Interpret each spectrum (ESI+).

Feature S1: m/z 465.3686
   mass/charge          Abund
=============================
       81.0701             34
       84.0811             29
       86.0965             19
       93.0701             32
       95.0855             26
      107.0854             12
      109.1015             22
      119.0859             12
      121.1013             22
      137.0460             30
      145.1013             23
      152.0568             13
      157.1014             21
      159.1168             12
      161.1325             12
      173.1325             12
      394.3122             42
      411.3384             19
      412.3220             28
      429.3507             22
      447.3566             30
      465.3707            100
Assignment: Best ion formula, uncertain: C27H49N2O4+. Retention 243 s.
Annotated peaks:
- 81.0701: C6H9+
- 84.0811: C5H10N+
- 86.0965: C5H12N+
- 93.0701: C7H9+
- 95.0855: C7H11+
- 107.0854: C8H11+
- 109.1015: C8H13+
- 119.0859: C9H11+
- 121.1013: C9H13+
- 145.1013: C11H13+
- 157.1014: C12H13+
- 159.1168: C12H15+
- 161.1325: C12H17+
- 173.1325: C13H17+
- 394.3122: C27H40NO+
- 411.3384: C27H43N2O+
- 412.3220: C27H42NO2+
- 447.3566: C27H47N2O3+
- 465.3707: C27H49N2O4+ (precursor)

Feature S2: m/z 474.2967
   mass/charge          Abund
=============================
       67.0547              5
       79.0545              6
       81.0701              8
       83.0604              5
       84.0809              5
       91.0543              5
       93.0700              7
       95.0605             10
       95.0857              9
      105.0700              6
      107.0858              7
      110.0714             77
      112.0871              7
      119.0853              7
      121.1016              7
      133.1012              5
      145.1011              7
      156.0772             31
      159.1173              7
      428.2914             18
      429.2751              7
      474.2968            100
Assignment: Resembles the [M+H]+ spectrum of a known compound (CC12CCC(O)CC1=CCC1C2CCC2(C)C(NC(Cc3cnc[nH]3)C(=O)O)CCC12, m/z 428.2908); the precursor differs by +CH2O2. So [M+H]+ of C26H39N3O5. The link is tentative. Retention 240 s.
Annotated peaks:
- 67.0547: C5H7+
- 79.0545: C6H7+
- 81.0701: C6H9+
- 83.0604: C4H7N2+
- 91.0543: C7H7+
- 93.0700: C7H9+
- 95.0605: C5H7N2+
- 95.0857: C7H11+
- 105.0700: C8H9+
- 107.0858: C8H11+
- 110.0714: C5H8N3+
- 112.0871: C5H10N3+
- 119.0853: C9H11+
- 121.1016: C9H13+
- 133.1012: C10H13+
- 145.1011: C11H13+
- 156.0772: C6H10N3O2+
- 159.1173: C12H15+
- 428.2914: C25H38N3O3+
- 474.2968: C26H40N3O5+ (precursor)

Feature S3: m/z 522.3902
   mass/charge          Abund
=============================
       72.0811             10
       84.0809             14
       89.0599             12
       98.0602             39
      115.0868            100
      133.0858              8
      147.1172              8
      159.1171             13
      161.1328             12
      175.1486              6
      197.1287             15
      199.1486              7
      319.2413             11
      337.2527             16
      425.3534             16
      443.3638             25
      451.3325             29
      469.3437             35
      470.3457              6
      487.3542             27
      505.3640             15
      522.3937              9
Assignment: Composition C29H52N3O5+; not identified further. Class: Steroids and steroid derivatives. Retention 238 s.
Candidates, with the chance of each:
- CC(CCC(=O)NCCCCNC(N)=O)C1CCC2C3C(O)C(O)C4CC(O)CCC4(C)C3CCC12C as [M+H]+: 0.30
- CC(CCC(=O)NC(CCCN)C(=O)O)C1CCC2C3C(O)CC4CC(=O)CCC4(C)C3CCC12C as [M+NH4]+ (in silico): 0.03
- other: 0.67
Annotated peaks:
- 72.0811: C4H10N+
- 84.0809: C5H10N+
- 98.0602: C5H8NO+
- 115.0868: C5H11N2O+
- 147.1172: C11H15+
- 159.1171: C12H15+
- 161.1328: C12H17+
- 175.1486: C13H19+
- 197.1287: C10H17N2O2+
- 199.1486: C15H19+
- 425.3534: C28H45N2O+
- 443.3638: C28H47N2O2+
- 451.3325: C29H43N2O2+
- 469.3437: C29H45N2O3+
- 487.3542: C29H47N2O4+
- 505.3640: C29H49N2O5+
- 522.3937: C29H52N3O5+ (precursor)

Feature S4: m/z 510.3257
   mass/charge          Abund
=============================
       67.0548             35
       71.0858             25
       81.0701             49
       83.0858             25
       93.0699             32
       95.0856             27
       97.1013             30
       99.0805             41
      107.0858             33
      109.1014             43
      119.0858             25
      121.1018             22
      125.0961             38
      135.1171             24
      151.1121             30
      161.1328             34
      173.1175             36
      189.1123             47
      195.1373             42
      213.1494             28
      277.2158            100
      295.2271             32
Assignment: Composition C24H48NO10+; not identified further. Retention 241 s.
Annotated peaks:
- 67.0548: C5H7+
- 71.0858: C5H11+
- 81.0701: C6H9+
- 83.0858: C6H11+
- 93.0699: C7H9+
- 95.0856: C7H11+
- 97.1013: C7H13+
- 99.0805: C6H11O+
- 107.0858: C8H11+
- 109.1014: C8H13+
- 119.0858: C9H11+
- 121.1018: C9H13+
- 125.0961: C8H13O+
- 135.1171: C10H15+
- 151.1121: C10H15O+
- 161.1328: C12H17+
- 173.1175: C9H17O3+
- 189.1123: C9H17O4+
- 195.1373: C12H19O2+
- 213.1494: C12H21O3+
- 277.2158: C18H29O2+

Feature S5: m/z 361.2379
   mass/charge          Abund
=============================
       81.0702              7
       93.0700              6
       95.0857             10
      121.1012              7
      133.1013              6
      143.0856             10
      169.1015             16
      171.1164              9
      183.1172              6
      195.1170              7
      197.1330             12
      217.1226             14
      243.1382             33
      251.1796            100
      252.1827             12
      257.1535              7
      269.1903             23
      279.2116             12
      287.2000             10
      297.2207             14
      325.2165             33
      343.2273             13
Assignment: Composition C22H33O4+; not identified further. Retention 247 s.
Annotated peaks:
- 81.0702: C6H9+
- 93.0700: C7H9+
- 95.0857: C7H11+
- 121.1012: C9H13+
- 133.1013: C10H13+
- 143.0856: C11H11+
- 169.1015: C13H13+
- 171.1164: C13H15+
- 183.1172: C14H15+
- 195.1170: C15H15+
- 197.1330: C15H17+
- 217.1226: C14H17O2+
- 243.1382: C16H19O2+
- 251.1796: C19H23+
- 257.1535: C17H21O2+
- 269.1903: C19H25O+
- 279.2116: C21H27+
- 287.2000: C19H27O2+
- 297.2207: C21H29O+
- 325.2165: C22H29O2+
- 343.2273: C22H31O3+

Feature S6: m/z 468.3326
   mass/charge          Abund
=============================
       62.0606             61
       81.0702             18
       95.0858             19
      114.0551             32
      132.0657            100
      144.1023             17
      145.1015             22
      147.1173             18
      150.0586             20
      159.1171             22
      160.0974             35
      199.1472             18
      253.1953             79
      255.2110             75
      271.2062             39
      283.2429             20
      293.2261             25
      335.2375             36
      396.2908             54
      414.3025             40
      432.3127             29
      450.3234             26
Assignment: C26H46NO6+; most likely C26H45NO6 as [M+H]+. No structure assigned. Class: Steroids and steroid derivatives. Retention 239 s.
Annotated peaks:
- 62.0606: C2H8NO+
- 81.0702: C6H9+
- 95.0858: C7H11+
- 114.0551: C5H8NO2+
- 132.0657: C5H10NO3+
- 144.1023: C7H14NO2+
- 145.1015: C11H13+
- 147.1173: C11H15+
- 159.1171: C12H15+
- 160.0974: C7H14NO3+
- 199.1472: C15H19+
- 253.1953: C19H25+
- 255.2110: C19H27+
- 335.2375: C24H31O+
- 396.2908: C26H38NO2+
- 414.3025: C26H40NO3+
- 432.3127: C26H42NO4+
- 450.3234: C26H44NO5+

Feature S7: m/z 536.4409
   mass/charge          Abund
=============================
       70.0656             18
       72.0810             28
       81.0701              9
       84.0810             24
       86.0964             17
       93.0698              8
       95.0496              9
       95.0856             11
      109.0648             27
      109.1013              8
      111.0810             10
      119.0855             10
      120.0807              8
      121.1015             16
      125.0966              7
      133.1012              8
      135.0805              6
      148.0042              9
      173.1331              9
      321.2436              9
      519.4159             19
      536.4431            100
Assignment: The ion is best explained as C31H58N3O4+. Retention 235 s.
Annotated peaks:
- 70.0656: C4H8N+
- 72.0810: C4H10N+
- 81.0701: C6H9+
- 84.0810: C5H10N+
- 86.0964: C5H12N+
- 93.0698: C7H9+
- 95.0496: C6H7O+
- 95.0856: C7H11+
- 109.0648: C7H9O+
- 109.1013: C8H13+
- 111.0810: C7H11O+
- 119.0855: C9H11+
- 120.0807: C8H10N+
- 121.1015: C9H13+
- 125.0966: C8H13O+
- 133.1012: C10H13+
- 135.0805: C9H11O+
- 173.1331: C13H17+
- 321.2436: C20H33O3+
- 519.4159: C31H55N2O4+
- 536.4431: C31H58N3O4+ (precursor)

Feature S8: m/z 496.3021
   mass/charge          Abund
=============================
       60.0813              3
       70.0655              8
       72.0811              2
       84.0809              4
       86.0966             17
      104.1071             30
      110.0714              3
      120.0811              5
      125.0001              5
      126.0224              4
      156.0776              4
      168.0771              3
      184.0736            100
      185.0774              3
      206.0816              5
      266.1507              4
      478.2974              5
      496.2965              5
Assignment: [M+H]+ of PC 15:0, C23H46NO8P. Retention 219 s.
Annotated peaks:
- 70.0655: C4H8N+
- 86.0966: C5H12N+
- 104.1071: C5H14NO+
- 120.0811: C8H10N+
- 125.0001: C2H6O4P+
- 156.0776: C4H15NO3P+
- 184.0736: C5H15NO4P+
- 206.0816: C11H12NO3+
- 266.1507: C11H25NO4P+

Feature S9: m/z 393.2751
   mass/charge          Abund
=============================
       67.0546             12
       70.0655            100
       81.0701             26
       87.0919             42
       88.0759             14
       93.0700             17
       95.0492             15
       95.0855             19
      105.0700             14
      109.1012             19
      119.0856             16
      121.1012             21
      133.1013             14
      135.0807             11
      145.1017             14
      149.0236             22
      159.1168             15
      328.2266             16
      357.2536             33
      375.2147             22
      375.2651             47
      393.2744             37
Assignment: Composition C22H37N2O4+; not identified further. Retention 251 s.
Annotated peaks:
- 67.0546: C5H7+
- 70.0655: C4H8N+
- 81.0701: C6H9+
- 87.0919: C4H11N2+
- 88.0759: C4H10NO+
- 93.0700: C7H9+
- 95.0492: C6H7O+
- 95.0855: C7H11+
- 105.0700: C8H9+
- 109.1012: C8H13+
- 119.0856: C9H11+
- 121.1012: C9H13+
- 133.1013: C10H13+
- 135.0807: C9H11O+
- 145.1017: C11H13+
- 149.0236: C8H5O3+
- 159.1168: C12H15+
- 328.2266: C21H30NO2+
- 357.2536: C22H33N2O2+
- 375.2651: C22H35N2O3+
- 393.2744: C22H37N2O4+ (precursor)

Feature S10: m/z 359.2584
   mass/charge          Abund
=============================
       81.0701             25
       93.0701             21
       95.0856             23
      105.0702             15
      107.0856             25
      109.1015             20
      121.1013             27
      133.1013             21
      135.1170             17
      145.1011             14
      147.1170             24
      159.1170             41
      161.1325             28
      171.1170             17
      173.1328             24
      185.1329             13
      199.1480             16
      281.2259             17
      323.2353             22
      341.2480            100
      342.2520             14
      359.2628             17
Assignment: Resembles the [M+H-H2O]+ spectrum of Deoxycholic acid (CC(CCC(=O)O)C1CCC2C3CCC4CC(O)CCC4(C)C3CC(O)C12C, m/z 375.2894); the precursor differs by -CH4. That gives C23H35O3+. The link is tentative. Retention 247 s.
Annotated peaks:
- 81.0701: C6H9+
- 93.0701: C7H9+
- 95.0856: C7H11+
- 105.0702: C8H9+
- 107.0856: C8H11+
- 109.1015: C8H13+
- 121.1013: C9H13+
- 133.1013: C10H13+
- 135.1170: C10H15+
- 145.1011: C11H13+
- 147.1170: C11H15+
- 159.1170: C12H15+
- 161.1325: C12H17+
- 171.1170: C13H15+
- 173.1328: C13H17+
- 185.1329: C14H17+
- 199.1480: C15H19+
- 341.2480: C23H33O2+

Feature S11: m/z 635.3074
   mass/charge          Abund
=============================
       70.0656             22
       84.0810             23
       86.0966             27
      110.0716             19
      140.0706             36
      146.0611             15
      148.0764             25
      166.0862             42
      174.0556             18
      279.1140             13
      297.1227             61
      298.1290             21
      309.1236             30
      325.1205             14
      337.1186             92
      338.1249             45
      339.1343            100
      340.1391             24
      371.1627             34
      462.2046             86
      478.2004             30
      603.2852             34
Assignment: C34H43N4O8+; most likely C34H42N4O8 as [M+H]+. No structure assigned. Class: Tetrapyrroles and derivatives. Retention 236 s.
Candidates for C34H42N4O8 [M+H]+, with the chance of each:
- CCC1=C(C)C(Cc2[nH]c(C3c4[nH]c(CC5NC(=O)C(C)=C5CCO)c(C)c4C(=O)C3C(=O)OC)c(CCC(=O)O)c2C)NC1=O (in silico): 0.12
- other: 0.88
Annotated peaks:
- 70.0656: C4H8N+
- 84.0810: C5H10N+
- 86.0966: C5H12N+
- 110.0716: C5H8N3+
- 140.0706: C7H10NO2+
- 146.0611: C9H8NO+
- 148.0764: C9H10NO+
- 166.0862: C9H12NO2+
- 174.0556: C10H8NO2+
- 279.1140: C17H15N2O2+
- 297.1227: C17H17N2O3+
- 309.1236: C18H17N2O3+
- 337.1186: C19H17N2O4+
- 339.1343: C19H19N2O4+
- 603.2852: C33H39N4O7+

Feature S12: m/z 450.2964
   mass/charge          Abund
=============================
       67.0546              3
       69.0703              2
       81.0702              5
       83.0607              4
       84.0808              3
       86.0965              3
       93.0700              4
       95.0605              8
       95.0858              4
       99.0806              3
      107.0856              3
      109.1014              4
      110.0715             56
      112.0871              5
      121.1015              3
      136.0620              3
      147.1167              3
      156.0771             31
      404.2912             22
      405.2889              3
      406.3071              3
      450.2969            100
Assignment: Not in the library, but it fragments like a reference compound (CC12CCC(O)CC1CCC1C2C(O)CC2(C)C1CCC2(O)C(CO)NC(Cc1cnc[nH]1)C(=O)O) offset by -56.0262 = -C3H4O. Ion C24H40N3O5+, neutral C24H39N3O5. The link is tentative. Retention 232 s.
Annotated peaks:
- 81.0702: C6H9+
- 83.0607: C4H7N2+
- 93.0700: C7H9+
- 95.0605: C5H7N2+
- 95.0858: C7H11+
- 107.0856: C8H11+
- 109.1014: C8H13+
- 110.0715: C5H8N3+
- 112.0871: C5H10N3+
- 121.1015: C9H13+
- 147.1167: C11H15+
- 156.0771: C6H10N3O2+
- 404.2912: C23H38N3O3+
- 406.3071: C23H40N3O3+
- 450.2969: C24H40N3O5+ (precursor)

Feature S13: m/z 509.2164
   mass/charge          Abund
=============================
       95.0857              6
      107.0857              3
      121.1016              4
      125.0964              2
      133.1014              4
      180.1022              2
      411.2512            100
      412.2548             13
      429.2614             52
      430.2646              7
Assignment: C24H38NaO8S+; most likely C24H38O8S as [M+Na]+. No structure assigned. Class: Steroids and steroid derivatives. Retention 252 s.
Candidates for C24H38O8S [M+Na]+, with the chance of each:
- CC(CCC(=O)O)C1CCC2C3C(OS(=O)(=O)O)CC4CC(=O)CCC4(C)C3CC(O)C12C: 0.07
- CC(CCC(=O)O)C1CCC2C3C(O)CC4CC(OS(=O)(=O)O)CCC4(C)C3CC(=O)C12C (in silico): 0.04
- other: 0.89
Annotated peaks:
- 95.0857: C7H11+
- 121.1016: C9H13+
- 133.1014: C10H13+
- 411.2512: C24H36NaO4+
- 429.2614: C24H38NaO5+

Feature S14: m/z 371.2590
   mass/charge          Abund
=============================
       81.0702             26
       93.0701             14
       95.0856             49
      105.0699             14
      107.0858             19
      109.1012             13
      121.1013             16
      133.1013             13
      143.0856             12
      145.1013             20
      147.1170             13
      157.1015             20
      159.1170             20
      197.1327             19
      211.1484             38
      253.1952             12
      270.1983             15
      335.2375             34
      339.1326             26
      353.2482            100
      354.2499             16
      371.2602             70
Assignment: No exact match. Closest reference: 3a,4b,7a-trihydroxy-5b-cholanoic acid, CC(CCC(=O)O)C1CCC2C3C(O)CC4C(O)C(O)CCC4(C)C3CCC12C ([M+H-2H2O]+ 373.2737), shifted by -2.0157 (-H2). Ion formula C24H35O3+. Treat the relationship as a lead only. Retention 246 s.
Annotated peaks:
- 93.0701: C7H9+
- 95.0856: C7H11+
- 105.0699: C8H9+
- 107.0858: C8H11+
- 109.1012: C8H13+
- 121.1013: C9H13+
- 133.1013: C10H13+
- 143.0856: C11H11+
- 145.1013: C11H13+
- 147.1170: C11H15+
- 157.1015: C12H13+
- 159.1170: C12H15+
- 197.1327: C15H17+
- 211.1484: C16H19+
- 253.1952: C19H25+
- 335.2375: C24H31O+
- 353.2482: C24H33O2+
- 371.2602: C24H35O3+ (precursor)

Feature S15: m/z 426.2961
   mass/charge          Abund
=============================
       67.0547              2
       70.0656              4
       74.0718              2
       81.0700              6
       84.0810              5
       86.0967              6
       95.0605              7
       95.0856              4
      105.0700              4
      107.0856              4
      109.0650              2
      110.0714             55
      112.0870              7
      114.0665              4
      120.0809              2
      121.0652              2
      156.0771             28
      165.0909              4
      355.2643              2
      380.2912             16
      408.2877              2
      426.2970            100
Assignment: C22H40N3O5+ fits the precursor and fragments; [M+H]+ of C22H39N3O5. Structure not assigned. Retention 225 s.
Annotated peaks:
- 67.0547: C5H7+
- 70.0656: C4H8N+
- 81.0700: C6H9+
- 84.0810: C5H10N+
- 86.0967: C5H12N+
- 95.0605: C5H7N2+
- 95.0856: C7H11+
- 105.0700: C8H9+
- 107.0856: C8H11+
- 110.0714: C5H8N3+
- 112.0870: C5H10N3+
- 114.0665: C4H8N3O+
- 120.0809: C8H10N+
- 121.0652: C8H9O+
- 156.0771: C6H10N3O2+
- 165.0909: C10H13O2+
- 380.2912: C21H38N3O3+
- 426.2970: C22H40N3O5+ (precursor)

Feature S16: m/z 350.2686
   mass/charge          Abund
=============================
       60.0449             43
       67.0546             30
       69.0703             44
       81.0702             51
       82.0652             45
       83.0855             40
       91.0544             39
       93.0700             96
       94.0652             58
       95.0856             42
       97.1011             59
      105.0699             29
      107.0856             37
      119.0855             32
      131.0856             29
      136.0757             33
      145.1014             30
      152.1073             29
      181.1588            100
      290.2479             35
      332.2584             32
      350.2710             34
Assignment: Composition C21H36NO3+; not identified further. Retention 257 s.
Annotated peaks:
- 60.0449: C2H6NO+
- 67.0546: C5H7+
- 69.0703: C5H9+
- 81.0702: C6H9+
- 82.0652: C5H8N+
- 83.0855: C6H11+
- 91.0544: C7H7+
- 93.0700: C7H9+
- 94.0652: C6H8N+
- 95.0856: C7H11+
- 97.1011: C7H13+
- 105.0699: C8H9+
- 107.0856: C8H11+
- 119.0855: C9H11+
- 131.0856: C10H11+
- 136.0757: C8H10NO+
- 145.1014: C11H13+
- 152.1073: C9H14NO+
- 181.1588: C12H21O+
- 290.2479: C19H32NO+
- 332.2584: C21H34NO2+
- 350.2710: C21H36NO3+ (precursor)

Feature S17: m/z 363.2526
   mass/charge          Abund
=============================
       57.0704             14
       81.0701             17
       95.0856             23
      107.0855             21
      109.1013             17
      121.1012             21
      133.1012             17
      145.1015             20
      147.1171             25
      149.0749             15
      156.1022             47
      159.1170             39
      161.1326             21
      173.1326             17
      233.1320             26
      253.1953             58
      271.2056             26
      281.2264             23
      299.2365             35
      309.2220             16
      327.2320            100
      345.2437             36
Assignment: Composition C22H35O4+; not identified further. Class: Steroids and steroid derivatives. Retention 243 s.
Candidates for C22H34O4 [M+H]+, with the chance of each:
- CC1C(=O)OC2CC3C4CCC5CC(O)C(O)CC5(C)C4CCC3(C)C21: 0.11
- CC(C(=O)O)C1CCC2C3CCC4CC(O)CCC4(C)C3C(=O)CC12C: 0.06
- other: 0.83
Annotated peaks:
- 57.0704: C4H9+
- 81.0701: C6H9+
- 95.0856: C7H11+
- 107.0855: C8H11+
- 109.1013: C8H13+
- 121.1012: C9H13+
- 133.1012: C10H13+
- 145.1015: C11H13+
- 147.1171: C11H15+
- 159.1170: C12H15+
- 161.1326: C12H17+
- 173.1326: C13H17+
- 253.1953: C19H25+
- 271.2056: C19H27O+
- 281.2264: C21H29+
- 299.2365: C21H31O+
- 309.2220: C22H29O+
- 327.2320: C22H31O2+
- 345.2437: C22H33O3+

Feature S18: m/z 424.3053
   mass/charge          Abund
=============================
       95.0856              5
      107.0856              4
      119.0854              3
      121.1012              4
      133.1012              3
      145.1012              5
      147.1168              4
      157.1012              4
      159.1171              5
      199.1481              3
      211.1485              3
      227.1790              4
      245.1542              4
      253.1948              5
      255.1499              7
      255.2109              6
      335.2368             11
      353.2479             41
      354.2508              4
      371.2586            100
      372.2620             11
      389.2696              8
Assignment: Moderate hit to 3-Dehydrocholic acid, CC(CCC(=O)O)C1CCC2C3C(O)CC4CC(=O)CCC4(C)C3CC(O)C12C; C24H38O5 as [M+NH4]+. The formula is firmer than the structure. Compound class: Lipids and lipid-like molecules > Steroids and steroid derivatives. Retention 251 s.
Annotated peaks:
- 95.0856: C7H11+
- 107.0856: C8H11+
- 119.0854: C9H11+
- 121.1012: C9H13+
- 133.1012: C10H13+
- 145.1012: C11H13+
- 147.1168: C11H15+
- 157.1012: C12H13+
- 159.1171: C12H15+
- 199.1481: C15H19+
- 211.1485: C16H19+
- 335.2368: C24H31O+
- 353.2479: C24H33O2+
- 371.2586: C24H35O3+

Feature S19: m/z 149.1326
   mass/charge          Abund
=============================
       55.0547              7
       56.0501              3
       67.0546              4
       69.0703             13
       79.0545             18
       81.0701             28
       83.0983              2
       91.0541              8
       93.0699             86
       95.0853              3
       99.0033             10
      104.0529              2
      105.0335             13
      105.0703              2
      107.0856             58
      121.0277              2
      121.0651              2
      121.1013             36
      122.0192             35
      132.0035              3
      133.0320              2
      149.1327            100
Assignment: Composition C11H17+; not identified further. Retention 263 s.
Annotated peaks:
- 55.0547: C4H7+
- 67.0546: C5H7+
- 69.0703: C5H9+
- 79.0545: C6H7+
- 81.0701: C6H9+
- 91.0541: C7H7+
- 93.0699: C7H9+
- 107.0856: C8H11+
- 121.1013: C9H13+
- 149.1327: C11H17+ (precursor)

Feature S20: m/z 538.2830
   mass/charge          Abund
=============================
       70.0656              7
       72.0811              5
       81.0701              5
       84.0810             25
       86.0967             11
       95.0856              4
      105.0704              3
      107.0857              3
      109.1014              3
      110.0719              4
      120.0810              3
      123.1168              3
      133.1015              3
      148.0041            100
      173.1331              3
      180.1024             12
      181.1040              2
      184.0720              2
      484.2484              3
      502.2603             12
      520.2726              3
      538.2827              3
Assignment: C26H45NNaO7S+; most likely C26H45NO7S as [M+Na]+. No structure assigned. Class: Steroids and steroid derivatives. Retention 227 s.
Annotated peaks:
- 70.0656: C4H8N+
- 72.0811: C4H10N+
- 81.0701: C6H9+
- 84.0810: C5H10N+
- 86.0967: C5H12N+
- 95.0856: C7H11+
- 148.0041: C2H7NNaO3S+
- 180.1024: C10H14NO2+
- 538.2827: C26H45NNaO7S+ (precursor)

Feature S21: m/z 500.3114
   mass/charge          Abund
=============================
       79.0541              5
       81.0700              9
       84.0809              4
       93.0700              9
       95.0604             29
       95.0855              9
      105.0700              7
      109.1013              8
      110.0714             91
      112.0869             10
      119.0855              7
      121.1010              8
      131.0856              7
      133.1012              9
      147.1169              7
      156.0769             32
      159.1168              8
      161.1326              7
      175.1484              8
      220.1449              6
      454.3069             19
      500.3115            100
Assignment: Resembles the [M+H]+ spectrum of a known compound (CC(CCC(=O)O)C1CCC2C3C(O)CC4CC(NC(Cc5cnc[nH]5)C(=O)O)CCC4(C)C3CCC12C, m/z 530.3588); the precursor differs by -C2H6. Ion C28H42N3O5+, neutral C28H41N3O5. The scaffold is a hypothesis. Retention 259 s.
Annotated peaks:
- 79.0541: C6H7+
- 81.0700: C6H9+
- 93.0700: C7H9+
- 95.0604: C5H7N2+
- 95.0855: C7H11+
- 105.0700: C8H9+
- 109.1013: C8H13+
- 110.0714: C5H8N3+
- 112.0869: C5H10N3+
- 119.0855: C9H11+
- 121.1010: C9H13+
- 131.0856: C10H11+
- 133.1012: C10H13+
- 147.1169: C11H15+
- 156.0769: C6H10N3O2+
- 159.1168: C12H15+
- 161.1326: C12H17+
- 175.1484: C13H19+
- 454.3069: C27H40N3O3+
- 500.3115: C28H42N3O5+ (precursor)

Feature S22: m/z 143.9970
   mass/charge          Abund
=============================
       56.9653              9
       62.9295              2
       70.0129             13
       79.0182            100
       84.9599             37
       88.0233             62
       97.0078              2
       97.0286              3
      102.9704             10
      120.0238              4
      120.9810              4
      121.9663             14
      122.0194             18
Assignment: Unknown. Retention 239 s.

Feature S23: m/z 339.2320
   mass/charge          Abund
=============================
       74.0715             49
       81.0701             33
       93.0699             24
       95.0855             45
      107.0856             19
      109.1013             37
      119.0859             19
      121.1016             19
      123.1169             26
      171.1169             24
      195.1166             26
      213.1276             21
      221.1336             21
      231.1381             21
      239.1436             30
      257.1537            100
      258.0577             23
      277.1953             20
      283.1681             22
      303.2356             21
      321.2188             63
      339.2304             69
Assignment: Composition C23H31O2+; not identified further. Retention 253 s.
Candidates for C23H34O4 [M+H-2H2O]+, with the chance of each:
- Calcitroate, C=C1C(=CC=C2CCCC3(C)C2CCC3C(C)CC(=O)O)CC(O)CC1O: 0.11
- CC(CC(=O)O)C1CCC2C3C(=O)CC4CC(=O)CCC4(C)C3CCC12C: 0.07
- CC12CCCCC1CC(=O)C1C2CC(=O)C2(C)C(CCCC(=O)O)CCC12: 0.05
- Digitoxigenin, CC12CCC(O)CC1CCC1C2CCC2(C)C(C3=CC(=O)OC3)CCC12O: 0.05
- other: 0.72
Annotated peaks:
- 81.0701: C6H9+
- 93.0699: C7H9+
- 95.0855: C7H11+
- 107.0856: C8H11+
- 109.1013: C8H13+
- 119.0859: C9H11+
- 121.1016: C9H13+
- 123.1169: C9H15+
- 171.1169: C13H15+
- 195.1166: C15H15+
- 213.1276: C15H17O+
- 221.1336: C17H17+
- 231.1381: C15H19O2+
- 239.1436: C17H19O+
- 257.1537: C17H21O2+
- 277.1953: C21H25+
- 283.1681: C19H23O2+
- 339.2304: C23H31O2+ (precursor)

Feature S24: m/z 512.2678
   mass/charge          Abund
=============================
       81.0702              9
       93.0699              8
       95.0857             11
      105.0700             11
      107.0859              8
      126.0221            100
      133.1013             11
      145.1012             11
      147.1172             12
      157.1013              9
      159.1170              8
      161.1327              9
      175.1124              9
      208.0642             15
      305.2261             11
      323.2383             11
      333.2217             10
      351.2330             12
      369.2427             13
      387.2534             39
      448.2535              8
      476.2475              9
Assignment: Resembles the [M+H-2H2O]+ spectrum of taurohyocholic acid (CC(CCC(=O)NCCS(=O)(=O)O)C1CCC2C3C(O)C(O)C4CC(O)CCC4(C)C3CCC12C, m/z 480.2778); the precursor differs by +O2. Ion formula C26H42NO7S+. Probably two more oxygens; the site is not known. The link is tentative. Retention 235 s.
Annotated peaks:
- 81.0702: C6H9+
- 93.0699: C7H9+
- 95.0857: C7H11+
- 105.0700: C8H9+
- 107.0859: C8H11+
- 126.0221: C2H8NO3S+
- 133.1013: C10H13+
- 145.1012: C11H13+
- 147.1172: C11H15+
- 157.1013: C12H13+
- 159.1170: C12H15+
- 161.1327: C12H17+
- 175.1124: C12H15O+
- 208.0642: C7H14NO4S+
- 351.2330: C24H31O2+
- 369.2427: C24H33O3+
- 387.2534: C24H35O4+

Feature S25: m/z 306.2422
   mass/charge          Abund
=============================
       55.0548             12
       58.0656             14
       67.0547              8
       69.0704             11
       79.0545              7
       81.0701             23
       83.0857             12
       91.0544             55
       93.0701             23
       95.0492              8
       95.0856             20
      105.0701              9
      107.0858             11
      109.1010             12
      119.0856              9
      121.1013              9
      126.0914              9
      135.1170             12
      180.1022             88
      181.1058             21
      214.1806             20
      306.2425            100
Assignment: Composition C19H32NO2+; not identified further. Retention 227 s.
Annotated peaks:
- 55.0548: C4H7+
- 58.0656: C3H8N+
- 67.0547: C5H7+
- 69.0704: C5H9+
- 79.0545: C6H7+
- 81.0701: C6H9+
- 83.0857: C6H11+
- 91.0544: C7H7+
- 93.0701: C7H9+
- 95.0492: C6H7O+
- 95.0856: C7H11+
- 105.0701: C8H9+
- 107.0858: C8H11+
- 109.1010: C8H13+
- 119.0856: C9H11+
- 121.1013: C9H13+
- 126.0914: C7H12NO+
- 135.1170: C10H15+
- 180.1022: C10H14NO2+
- 214.1806: C12H24NO2+
- 306.2425: C19H32NO2+ (precursor)
